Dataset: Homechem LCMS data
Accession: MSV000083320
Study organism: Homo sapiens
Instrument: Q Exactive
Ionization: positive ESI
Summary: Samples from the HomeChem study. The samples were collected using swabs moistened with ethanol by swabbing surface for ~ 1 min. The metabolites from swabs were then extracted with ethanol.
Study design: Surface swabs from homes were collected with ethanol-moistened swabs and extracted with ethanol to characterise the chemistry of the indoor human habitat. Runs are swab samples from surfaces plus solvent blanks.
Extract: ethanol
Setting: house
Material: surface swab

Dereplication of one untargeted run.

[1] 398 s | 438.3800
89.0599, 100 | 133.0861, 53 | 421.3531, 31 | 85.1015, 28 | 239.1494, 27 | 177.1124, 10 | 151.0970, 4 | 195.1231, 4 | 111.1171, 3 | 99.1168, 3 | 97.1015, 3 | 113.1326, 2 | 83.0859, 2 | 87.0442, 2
C23H52NO6+; most likely C23H48O6 as [M+NH4]+. No structure assigned.
Chance of each structure for C23H48O6 [M+NH4]+: 30% 2-[2-[2-[2-(2-tridecoxyethoxy)ethoxy]ethoxy]ethoxy]ethanol, CCCCCCCCCCCCCOCCOCCOCCOCCOCCO | 70% none of these
Annotated peaks: 85.1015 = C6H13+ | 151.0970 = C6H15O4+ | 239.1494 = C10H23O6+ | 421.3531 = C23H49O6+ (loss of NH3)

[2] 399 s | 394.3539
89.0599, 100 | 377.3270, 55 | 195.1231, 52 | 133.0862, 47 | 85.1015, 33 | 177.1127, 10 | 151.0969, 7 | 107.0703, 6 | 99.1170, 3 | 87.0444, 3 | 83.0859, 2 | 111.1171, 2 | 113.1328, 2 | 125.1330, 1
C21H48NO5+; most likely C21H44O5 as [M+NH4]+. No structure assigned. Class: Organooxygen compounds.
Chance of each structure for C21H44O5 [M+NH4]+: 39% 2-[2-[2-(2-tridecoxyethoxy)ethoxy]ethoxy]ethanol, CCCCCCCCCCCCCOCCOCCOCCOCCO | 11% 2-[2-[2-[2-(11-methyldodecoxy)ethoxy]ethoxy]ethoxy]ethanol, CC(C)CCCCCCCCCCOCCOCCOCCOCCO | 3% CCCCCCCCCC(C)CCOCCOCCOCCOCCO (in silico) | 47% none of these
Annotated peaks: 85.1015 = C6H13+ | 107.0703 = C4H11O3+ | 151.0969 = C6H15O4+ | 195.1231 = C8H19O5+ | 377.3270 = C21H45O5+ (loss of NH3)

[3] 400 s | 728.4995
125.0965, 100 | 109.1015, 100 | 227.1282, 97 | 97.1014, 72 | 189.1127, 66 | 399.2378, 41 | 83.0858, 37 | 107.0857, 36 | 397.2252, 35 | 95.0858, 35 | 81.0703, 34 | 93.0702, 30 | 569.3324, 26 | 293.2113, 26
The ion is C39H70NO11+.
Annotated peaks: 81.0703 = C6H9+ | 83.0858 = C6H11+ | 93.0702 = C7H9+ | 95.0858 = C7H11+ | 97.1014 = C7H13+ | 107.0857 = C8H11+ | 109.1015 = C8H13+ | 189.1127 = C9H17O4+ | 227.1282 = C12H19O4+ | 293.2113 = C18H29O3+ | 397.2252 = C24H31NO4+• | 399.2378 = C21H35O7+ | 569.3324 = C30H49O10+

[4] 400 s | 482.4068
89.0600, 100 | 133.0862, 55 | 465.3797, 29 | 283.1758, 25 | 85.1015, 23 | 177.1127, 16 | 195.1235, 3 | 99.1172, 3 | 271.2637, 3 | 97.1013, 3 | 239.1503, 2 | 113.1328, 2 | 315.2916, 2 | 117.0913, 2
C25H56NO7+; most likely C25H52O7 as [M+NH4]+. No structure assigned.
Chance of each structure for C25H52O7 [M+NH4]+: 30% CCCCCCCCCCCCCOCCOCCOCCOCCOCCOCCO | 9% CC(C)CCCCCCCCCCOCCOCCOCCOCCOCCOCCO | 61% none of these
Annotated peaks: 85.1015 = C6H13+ | 283.1758 = C12H27O7+ | 465.3797 = C25H53O7+ (loss of NH3)

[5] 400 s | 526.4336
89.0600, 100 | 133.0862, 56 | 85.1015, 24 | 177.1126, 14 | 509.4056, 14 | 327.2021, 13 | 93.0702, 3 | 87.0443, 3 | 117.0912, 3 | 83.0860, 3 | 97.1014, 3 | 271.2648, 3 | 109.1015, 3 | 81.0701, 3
C27H60NO8+; most likely C27H56O8 as [M+NH4]+. No structure assigned.
Chance of each structure for C27H56O8 [M+NH4]+: 19% CCCCCCCCCCCCCOCCOCCOCCOCCOCCOCCOCCO | 10% CCCCCCCCCCCC(C)OCCOCCOCCOCCOCCOCCOCCO (in silico) | 71% none of these
Annotated peaks: 85.1015 = C6H13+ | 327.2021 = C14H31O8+ | 509.4056 = C27H57O8+ (loss of NH3)

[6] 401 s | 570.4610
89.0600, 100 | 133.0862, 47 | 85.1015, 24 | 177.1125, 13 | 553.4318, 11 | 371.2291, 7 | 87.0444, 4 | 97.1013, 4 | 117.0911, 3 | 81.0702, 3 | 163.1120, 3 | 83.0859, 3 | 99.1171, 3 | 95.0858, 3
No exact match. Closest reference: Polidocanol, CCCCCCCCCCCCOCCOCCOCCOCCOCCOCCOCCOCCOCCO ([M+NH4]+ 600.4681), shifted by -30.0106 (-CH2O). That gives C29H60O9 ([M+NH4]+). The link is tentative.
Annotated peaks: 83.0859 = C6H11+ | 85.1015 = C6H13+ | 87.0444 = C4H7O2+ | 89.0600 = C4H9O2+ | 97.1013 = C7H13+ | 99.1171 = C7H15+ | 117.0911 = C6H13O2+ | 177.1125 = C8H17O4+ | 371.2291 = C16H35O9+ | 553.4318 = C29H61O9+ (loss of NH3)

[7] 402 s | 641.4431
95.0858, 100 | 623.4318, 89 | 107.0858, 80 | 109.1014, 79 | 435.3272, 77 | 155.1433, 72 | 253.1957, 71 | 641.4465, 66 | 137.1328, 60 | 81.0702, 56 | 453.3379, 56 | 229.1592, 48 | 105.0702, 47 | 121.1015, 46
No annotation.

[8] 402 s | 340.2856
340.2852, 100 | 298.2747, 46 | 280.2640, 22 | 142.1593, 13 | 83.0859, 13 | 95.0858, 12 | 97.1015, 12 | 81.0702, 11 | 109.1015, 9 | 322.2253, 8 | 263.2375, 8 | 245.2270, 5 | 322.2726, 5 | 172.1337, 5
The ion is C20H38NO3+.
Annotated peaks: 81.0702 = C6H9+ | 83.0859 = C6H11+ | 95.0858 = C7H11+ | 97.1015 = C7H13+ | 109.1015 = C8H13+ | 142.1593 = C9H20N+ | 172.1337 = C9H18NO2+ | 245.2270 = C18H29+ (loss of C2H9NO3) | 263.2375 = C18H31O+ (loss of C2H7NO2) | 280.2640 = C18H34NO+ (loss of C2H4O2) | 298.2747 = C18H36NO2+ (loss of C2H2O) | 340.2852 = precursor

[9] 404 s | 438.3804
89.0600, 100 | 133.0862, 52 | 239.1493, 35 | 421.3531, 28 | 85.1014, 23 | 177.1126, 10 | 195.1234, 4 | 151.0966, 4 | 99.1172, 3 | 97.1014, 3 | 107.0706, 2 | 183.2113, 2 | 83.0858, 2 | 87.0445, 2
C23H52NO6+; most likely C23H48O6 as [M+NH4]+. No structure assigned. Class: Organooxygen compounds.
Chance of each structure for C23H48O6 [M+NH4]+: 30% 2-[2-[2-[2-(2-tridecoxyethoxy)ethoxy]ethoxy]ethoxy]ethanol, CCCCCCCCCCCCCOCCOCCOCCOCCOCCO | 70% none of these
Annotated peaks: 85.1014 = C6H13+ | 239.1493 = C10H23O6+ | 421.3531 = C23H49O6+ (loss of NH3)

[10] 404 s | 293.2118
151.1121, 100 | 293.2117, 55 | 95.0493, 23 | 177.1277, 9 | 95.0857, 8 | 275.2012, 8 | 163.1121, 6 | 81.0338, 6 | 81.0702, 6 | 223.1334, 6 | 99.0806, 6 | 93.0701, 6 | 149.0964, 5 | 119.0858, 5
The ion is C18H29O3+.
Annotated peaks: 81.0338 = C5H5O+ | 81.0702 = C6H9+ | 93.0701 = C7H9+ | 95.0493 = C6H7O+ | 95.0857 = C7H11+ | 99.0806 = C6H11O+ | 119.0858 = C9H11+ | 149.0964 = C10H13O+ | 151.1121 = C10H15O+ | 163.1121 = C11H15O+ | 177.1277 = C12H17O+ | 223.1334 = C13H19O3+ (loss of C5H10) | 275.2012 = C18H27O2+ (loss of H2O) | 293.2117 = precursor

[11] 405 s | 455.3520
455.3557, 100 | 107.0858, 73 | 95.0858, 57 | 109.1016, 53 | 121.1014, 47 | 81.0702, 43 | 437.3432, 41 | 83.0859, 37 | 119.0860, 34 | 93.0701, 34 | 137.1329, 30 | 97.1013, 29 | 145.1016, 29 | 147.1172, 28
No annotation.

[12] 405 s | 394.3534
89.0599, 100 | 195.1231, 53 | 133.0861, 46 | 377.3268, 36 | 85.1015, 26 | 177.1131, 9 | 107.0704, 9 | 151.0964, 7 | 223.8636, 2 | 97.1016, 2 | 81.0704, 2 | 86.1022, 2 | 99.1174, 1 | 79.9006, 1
C21H48NO5+; most likely C21H44O5 as [M+NH4]+. No structure assigned. Class: Organooxygen compounds.
Chance of each structure for C21H44O5 [M+NH4]+: 13% 2-[2-[2-(2-tridecoxyethoxy)ethoxy]ethoxy]ethanol, CCCCCCCCCCCCCOCCOCCOCCOCCO | 6% 2-[2-[2-(2-tridecan-7-yloxyethoxy)ethoxy]ethoxy]ethanol, CCCCCCC(CCCCCC)OCCOCCOCCOCCO | 4% CCCCCCCCCCCC(C)OCCOCCOCCOCCO (in silico) | 77% none of these
Annotated peaks: 85.1015 = C6H13+ | 107.0704 = C4H11O3+ | 151.0964 = C6H15O4+ | 195.1231 = C8H19O5+ | 377.3268 = C21H45O5+ (loss of NH3)

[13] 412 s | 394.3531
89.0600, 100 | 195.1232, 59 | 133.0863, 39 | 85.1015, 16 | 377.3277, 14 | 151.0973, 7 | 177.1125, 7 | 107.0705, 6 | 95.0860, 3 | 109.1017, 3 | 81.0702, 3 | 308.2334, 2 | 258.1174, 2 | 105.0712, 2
C21H48NO5+; most likely C21H44O5 as [M+NH4]+. No structure assigned.
Chance of each structure for C21H44O5 [M+NH4]+: 13% 2-[2-[2-(2-tridecoxyethoxy)ethoxy]ethoxy]ethanol, CCCCCCCCCCCCCOCCOCCOCCOCCO | 6% 2-[2-[2-(2-tridecan-7-yloxyethoxy)ethoxy]ethoxy]ethanol, CCCCCCC(CCCCCC)OCCOCCOCCOCCO | 4% CCCCCCCCCCCC(C)OCCOCCOCCOCCO (in silico) | 77% none of these
Annotated peaks: 85.1015 = C6H13+ | 107.0705 = C4H11O3+ | 151.0973 = C6H15O4+ | 195.1232 = C8H19O5+ | 377.3277 = C21H45O5+ (loss of NH3)

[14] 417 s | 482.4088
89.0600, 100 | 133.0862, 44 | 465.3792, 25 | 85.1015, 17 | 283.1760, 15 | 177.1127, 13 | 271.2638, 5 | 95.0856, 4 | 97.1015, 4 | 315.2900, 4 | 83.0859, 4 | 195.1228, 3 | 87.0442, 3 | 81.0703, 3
C25H56NO7+; most likely C25H52O7 as [M+NH4]+. No structure assigned.
Chance of each structure for C25H52O7 [M+NH4]+: 30% CCCCCCCCCCCCCOCCOCCOCCOCCOCCOCCO | 9% CC(C)CCCCCCCCCCOCCOCCOCCOCCOCCOCCO | 61% none of these
Annotated peaks: 85.1015 = C6H13+ | 95.0856 = C7H11+ | 283.1760 = C12H27O7+ | 465.3792 = C25H53O7+ (loss of NH3)

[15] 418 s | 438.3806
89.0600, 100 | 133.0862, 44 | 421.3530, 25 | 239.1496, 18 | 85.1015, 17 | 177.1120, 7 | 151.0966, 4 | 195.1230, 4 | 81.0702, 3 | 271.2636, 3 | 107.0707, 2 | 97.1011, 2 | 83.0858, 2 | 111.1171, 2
C23H52NO6+; most likely C23H48O6 as [M+NH4]+. No structure assigned.
Chance of each structure for C23H48O6 [M+NH4]+: 30% 2-[2-[2-[2-(2-tridecoxyethoxy)ethoxy]ethoxy]ethoxy]ethanol, CCCCCCCCCCCCCOCCOCCOCCOCCOCCO | 70% none of these
Annotated peaks: 85.1015 = C6H13+ | 151.0966 = C6H15O4+ | 239.1496 = C10H23O6+ | 421.3530 = C23H49O6+ (loss of NH3)

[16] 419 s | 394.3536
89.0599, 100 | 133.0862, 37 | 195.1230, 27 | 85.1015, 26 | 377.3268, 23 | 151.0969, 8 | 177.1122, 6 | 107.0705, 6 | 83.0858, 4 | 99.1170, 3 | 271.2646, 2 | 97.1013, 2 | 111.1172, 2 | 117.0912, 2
C21H48NO5+; most likely C21H44O5 as [M+NH4]+. No structure assigned.
Chance of each structure for C21H44O5 [M+NH4]+: 39% 2-[2-[2-(2-tridecoxyethoxy)ethoxy]ethoxy]ethanol, CCCCCCCCCCCCCOCCOCCOCCOCCO | 11% 2-[2-[2-[2-(11-methyldodecoxy)ethoxy]ethoxy]ethoxy]ethanol, CC(C)CCCCCCCCCCOCCOCCOCCOCCO | 3% CCCCCCCCCC(C)CCOCCOCCOCCOCCO (in silico) | 47% none of these
Annotated peaks: 85.1015 = C6H13+ | 107.0705 = C4H11O3+ | 151.0969 = C6H15O4+ | 195.1230 = C8H19O5+ | 377.3268 = C21H45O5+ (loss of NH3)

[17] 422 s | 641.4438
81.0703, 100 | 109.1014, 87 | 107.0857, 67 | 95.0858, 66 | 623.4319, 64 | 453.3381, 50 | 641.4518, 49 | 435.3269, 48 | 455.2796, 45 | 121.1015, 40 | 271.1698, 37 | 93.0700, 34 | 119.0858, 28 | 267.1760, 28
The ion is C39H61O7+.
Annotated peaks: 81.0703 = C6H9+ | 93.0700 = C7H9+ | 95.0858 = C7H11+ | 107.0857 = C8H11+ | 109.1014 = C8H13+ | 119.0858 = C9H11+ | 271.1698 = C18H23O2+ | 435.3269 = C30H43O2+ | 453.3381 = C30H45O3+ | 455.2796 = C28H39O5+ | 623.4319 = C39H59O6+ (loss of H2O)

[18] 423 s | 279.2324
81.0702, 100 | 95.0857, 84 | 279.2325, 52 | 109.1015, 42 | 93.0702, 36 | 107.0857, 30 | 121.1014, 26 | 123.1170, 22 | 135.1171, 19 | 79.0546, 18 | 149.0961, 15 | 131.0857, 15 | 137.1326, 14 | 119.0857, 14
The ion is C18H31O2+.
Annotated peaks: 79.0546 = C6H7+ | 81.0702 = C6H9+ | 93.0702 = C7H9+ | 95.0857 = C7H11+ | 107.0857 = C8H11+ | 109.1015 = C8H13+ | 119.0857 = C9H11+ | 123.1170 = C9H15+ | 131.0857 = C10H11+ | 135.1171 = C10H15+ | 137.1326 = C10H17+ | 149.0961 = C10H13O+ | 279.2325 = precursor

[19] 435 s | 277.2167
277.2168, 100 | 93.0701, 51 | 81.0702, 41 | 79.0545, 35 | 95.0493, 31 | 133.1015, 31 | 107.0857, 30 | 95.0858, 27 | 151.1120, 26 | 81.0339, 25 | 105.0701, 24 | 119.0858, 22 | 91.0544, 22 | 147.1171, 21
The ion is C18H29O2+.
Annotated peaks: 79.0545 = C6H7+ | 81.0339 = C5H5O+ | 81.0702 = C6H9+ | 91.0544 = C7H7+ | 93.0701 = C7H9+ | 95.0493 = C6H7O+ | 95.0858 = C7H11+ | 105.0701 = C8H9+ | 107.0857 = C8H11+ | 119.0858 = C9H11+ | 147.1171 = C11H15+ | 151.1120 = C10H15O+ | 277.2168 = precursor

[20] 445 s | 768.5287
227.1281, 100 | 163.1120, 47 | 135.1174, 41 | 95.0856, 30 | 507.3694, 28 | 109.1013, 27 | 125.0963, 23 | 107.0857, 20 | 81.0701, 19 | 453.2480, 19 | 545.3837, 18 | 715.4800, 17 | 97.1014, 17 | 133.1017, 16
C42H74NO11+; most likely C42H70O11 as [M+NH4]+. No structure assigned.
Annotated peaks: 81.0701 = C6H9+ | 95.0856 = C7H11+ | 97.1014 = C7H13+ | 107.0857 = C8H11+ | 109.1013 = C8H13+ | 135.1174 = C10H15+ | 163.1120 = C11H15O+ | 227.1281 = C12H19O4+ | 453.2480 = C24H37O8+ | 507.3694 = C30H51O6+ | 545.3837 = C33H53O6+ | 715.4800 = C42H67O9+ (loss of 2 H2O + NH3)

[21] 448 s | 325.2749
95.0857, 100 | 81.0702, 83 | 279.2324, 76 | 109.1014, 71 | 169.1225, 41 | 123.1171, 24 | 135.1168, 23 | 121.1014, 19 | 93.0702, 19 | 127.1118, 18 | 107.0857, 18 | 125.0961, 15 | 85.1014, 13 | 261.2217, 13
The ion is C20H37O3+. Class: Fatty Acyls.
Annotated peaks: 81.0702 = C6H9+ | 85.1014 = C6H13+ | 93.0702 = C7H9+ | 95.0857 = C7H11+ | 107.0857 = C8H11+ | 109.1014 = C8H13+ | 123.1171 = C9H15+ | 127.1118 = C8H15O+ | 135.1168 = C10H15+ | 169.1225 = C10H17O2+ | 261.2217 = C18H29O+ (loss of C2H8O2) | 279.2324 = C18H31O2+ (loss of C2H6O)

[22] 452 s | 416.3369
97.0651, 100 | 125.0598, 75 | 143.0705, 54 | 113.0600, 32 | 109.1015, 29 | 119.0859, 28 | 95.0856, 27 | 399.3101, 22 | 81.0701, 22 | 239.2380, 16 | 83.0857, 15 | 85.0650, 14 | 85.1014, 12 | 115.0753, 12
The ion is C23H46NO5+.
Annotated peaks: 81.0701 = C6H9+ | 83.0857 = C6H11+ | 85.0650 = C5H9O+ | 85.1014 = C6H13+ | 95.0856 = C7H11+ | 97.0651 = C6H9O+ | 109.1015 = C8H13+ | 113.0600 = C6H9O2+ | 115.0753 = C6H11O2+ | 119.0859 = C9H11+ | 125.0598 = C7H9O2+ | 143.0705 = C7H11O3+ | 239.2380 = C16H31O+ | 399.3101 = C23H43O5+ (loss of NH3)

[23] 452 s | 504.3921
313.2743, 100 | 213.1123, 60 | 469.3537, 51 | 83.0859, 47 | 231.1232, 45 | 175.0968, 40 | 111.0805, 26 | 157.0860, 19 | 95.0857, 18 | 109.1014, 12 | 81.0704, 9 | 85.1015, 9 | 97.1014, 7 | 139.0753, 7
C27H54NO7+; most likely C27H50O7 as [M+NH4]+. No structure assigned.
Annotated peaks: 81.0704 = C6H9+ | 83.0859 = C6H11+ | 85.1015 = C6H13+ | 95.0857 = C7H11+ | 97.1014 = C7H13+ | 109.1014 = C8H13+ | 111.0805 = C7H11O+ | 139.0753 = C8H11O2+ | 157.0860 = C8H13O3+ | 175.0968 = C8H15O4+ | 213.1123 = C11H17O4+ | 231.1232 = C11H19O5+ | 313.2743 = C19H37O3+ | 469.3537 = C27H49O6+ (loss of H2O + NH3)

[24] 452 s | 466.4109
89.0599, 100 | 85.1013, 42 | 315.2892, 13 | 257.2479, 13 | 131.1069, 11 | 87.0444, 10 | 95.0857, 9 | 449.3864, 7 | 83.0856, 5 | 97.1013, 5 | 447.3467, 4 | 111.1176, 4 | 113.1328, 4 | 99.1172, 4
C25H56NO6+; most likely C25H52O6 as [M+NH4]+. No structure assigned.
Chance of each structure for C25H52O6 [M+NH4]+: 11% CCCCCCCCCCCCOCCOCCOCC(C)OCC(C)OCC(C)O (in silico) | 6% CCCCCCCCCCCCOCC(C)OCC(C)OCC(C)OCCOCCO | 83% none of these
Annotated peaks: 83.0856 = C6H11+ | 85.1013 = C6H13+ | 87.0444 = C4H7O2+ | 95.0857 = C7H11+ | 97.1013 = C7H13+ | 111.1176 = C8H15+ | 113.1328 = C8H17+ | 131.1069 = C7H15O2+ | 449.3864 = C25H53O6+ (loss of NH3)

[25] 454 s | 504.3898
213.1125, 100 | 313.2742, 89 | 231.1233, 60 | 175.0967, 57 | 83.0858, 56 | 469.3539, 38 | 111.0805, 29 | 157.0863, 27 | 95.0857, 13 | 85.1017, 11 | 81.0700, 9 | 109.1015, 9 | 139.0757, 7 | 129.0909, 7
C27H54NO7+; most likely C27H50O7 as [M+NH4]+. No structure assigned.
Annotated peaks: 81.0700 = C6H9+ | 83.0858 = C6H11+ | 85.1017 = C6H13+ | 95.0857 = C7H11+ | 109.1015 = C8H13+ | 111.0805 = C7H11O+ | 129.0909 = C7H13O2+ | 139.0757 = C8H11O2+ | 157.0863 = C8H13O3+ | 175.0967 = C8H15O4+ | 213.1125 = C11H17O4+ | 231.1233 = C11H19O5+ | 313.2742 = C19H37O3+ | 469.3539 = C27H49O6+ (loss of H2O + NH3)

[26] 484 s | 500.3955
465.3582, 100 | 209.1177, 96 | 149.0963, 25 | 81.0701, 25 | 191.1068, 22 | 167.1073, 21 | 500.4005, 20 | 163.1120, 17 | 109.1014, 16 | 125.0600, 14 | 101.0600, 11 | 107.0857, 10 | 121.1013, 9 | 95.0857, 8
C28H54NO6+; most likely C28H50O6 as [M+NH4]+. No structure assigned.
Annotated peaks: 81.0701 = C6H9+ | 95.0857 = C7H11+ | 101.0600 = C5H9O2+ | 107.0857 = C8H11+ | 109.1014 = C8H13+ | 125.0600 = C7H9O2+ | 149.0963 = C10H13O+ | 163.1120 = C11H15O+ | 167.1073 = C10H15O2+ | 191.1068 = C12H15O2+ | 209.1177 = C12H17O3+ | 465.3582 = C28H49O5+ (loss of H2O + NH3) | 500.4005 = precursor

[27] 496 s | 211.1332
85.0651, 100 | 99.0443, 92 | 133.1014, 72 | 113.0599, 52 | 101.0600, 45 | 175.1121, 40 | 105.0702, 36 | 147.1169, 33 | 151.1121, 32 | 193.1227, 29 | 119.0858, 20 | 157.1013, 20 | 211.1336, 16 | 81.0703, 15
The ion is C12H19O3+.
Annotated peaks: 81.0703 = C6H9+ | 85.0651 = C5H9O+ | 99.0443 = C5H7O2+ | 101.0600 = C5H9O2+ | 105.0702 = C8H9+ | 113.0599 = C6H9O2+ (loss of C6H10O) | 119.0858 = C9H11+ (loss of C3H8O3) | 147.1169 = C11H15+ (loss of CH2O2 + H2O) | 151.1121 = C10H15O+ (loss of C2H4O2) | 157.1013 = C12H13+ (loss of 3 H2O) | 175.1121 = C12H15O+ (loss of 2 H2O) | 193.1227 = C12H17O2+ (loss of H2O) | 211.1336 = precursor

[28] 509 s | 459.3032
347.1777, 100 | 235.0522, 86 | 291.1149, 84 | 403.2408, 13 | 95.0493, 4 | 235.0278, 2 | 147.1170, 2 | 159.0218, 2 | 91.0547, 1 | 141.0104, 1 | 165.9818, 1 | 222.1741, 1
The ion is C28H44O3P+. Class: Benzene and substituted derivatives.
Annotated peaks: 235.0522 = C12H12O3P+ | 291.1149 = C16H20O3P+ | 347.1777 = C20H28O3P+ | 403.2408 = C24H36O3P+ (loss of C4H8)
